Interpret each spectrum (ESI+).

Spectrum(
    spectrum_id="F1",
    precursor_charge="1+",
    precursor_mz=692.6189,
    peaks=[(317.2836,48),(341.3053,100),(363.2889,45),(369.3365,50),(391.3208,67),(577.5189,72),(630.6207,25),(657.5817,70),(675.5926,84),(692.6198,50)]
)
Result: Ion formula C43H82NO5+; adduct and structure open. Class: Glycerolipids. RT = 1239 s.
Peaks:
  m/z 317.2836 C22H37O+
  m/z 341.3053 C21H41O3+
  m/z 363.2889 C23H39O3+
  m/z 369.3365 C23H45O3+
  m/z 391.3208 C25H43O3+
  m/z 577.5189 C37H69O4+ (loss of C6H13NO)
  m/z 630.6207 C42H80NO2+ (loss of CH2O3)
  m/z 657.5817 C43H77O4+ (loss of H2O + NH3)
  m/z 675.5926 C43H79O5+ (loss of NH3)
  m/z 692.6198 C43H82NO5+ precursor

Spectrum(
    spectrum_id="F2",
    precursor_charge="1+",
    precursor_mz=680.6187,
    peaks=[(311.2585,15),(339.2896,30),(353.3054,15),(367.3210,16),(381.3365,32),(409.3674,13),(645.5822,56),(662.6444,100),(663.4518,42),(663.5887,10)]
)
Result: Level 3: DG 39:2 | C42H78O5 | [M+NH4]+. RT = 1240 s.
Peaks:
  m/z 311.2585 C19H35O3+
  m/z 339.2896 C21H39O3+
  m/z 353.3054 C22H41O3+
  m/z 367.3210 C23H43O3+
  m/z 381.3365 C24H45O3+
  m/z 409.3674 C26H49O3+
  m/z 645.5822 C42H77O4+ (loss of H2O + NH3)
  m/z 663.5887 C42H79O5+ (loss of NH3)

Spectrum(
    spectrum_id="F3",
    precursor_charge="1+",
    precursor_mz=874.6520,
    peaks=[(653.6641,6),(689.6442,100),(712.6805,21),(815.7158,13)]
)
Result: Level 3: PS 42:1 | C48H92NO10P | [M+H]+. RT = 1241 s.
Peaks:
  m/z 653.6641 C46H85O+
  m/z 689.6442 C45H85O4+ (loss of C3H8NO6P)

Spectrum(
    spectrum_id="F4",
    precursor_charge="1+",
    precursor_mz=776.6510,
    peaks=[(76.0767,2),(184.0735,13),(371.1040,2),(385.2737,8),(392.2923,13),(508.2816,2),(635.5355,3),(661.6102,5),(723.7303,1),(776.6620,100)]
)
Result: ether phosphatidylcholine; PC O-36:0; C44H90NO7P; [M+H]+. RT = 1241 s.
Peaks:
  m/z 76.0767 C3H10NO+
  m/z 184.0735 C5H15NO4P+
  m/z 635.5355 C36H76O6P+ (loss of C8H15NO)
  m/z 776.6620 C44H91NO7P+ precursor

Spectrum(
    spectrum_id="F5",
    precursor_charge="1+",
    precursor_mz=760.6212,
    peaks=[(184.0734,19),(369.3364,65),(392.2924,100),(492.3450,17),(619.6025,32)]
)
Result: Ion formula C43H87NO7P+; adduct and structure open. Class: Glycerophospholipids. RT = 1242 s.
Peaks:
  m/z 184.0734 C5H15NO4P+
  m/z 369.3364 C23H45O3+
  m/z 492.3450 C25H51NO6P+
  m/z 619.6025 C41H79O3+ (loss of C2H8NO4P)

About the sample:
Sample origin: Mus musculus
MS platform: Q Exactive
Sample: genotype: wild type; extract: chloroform lipid extract, 3x diluted; material: whole brain
Project: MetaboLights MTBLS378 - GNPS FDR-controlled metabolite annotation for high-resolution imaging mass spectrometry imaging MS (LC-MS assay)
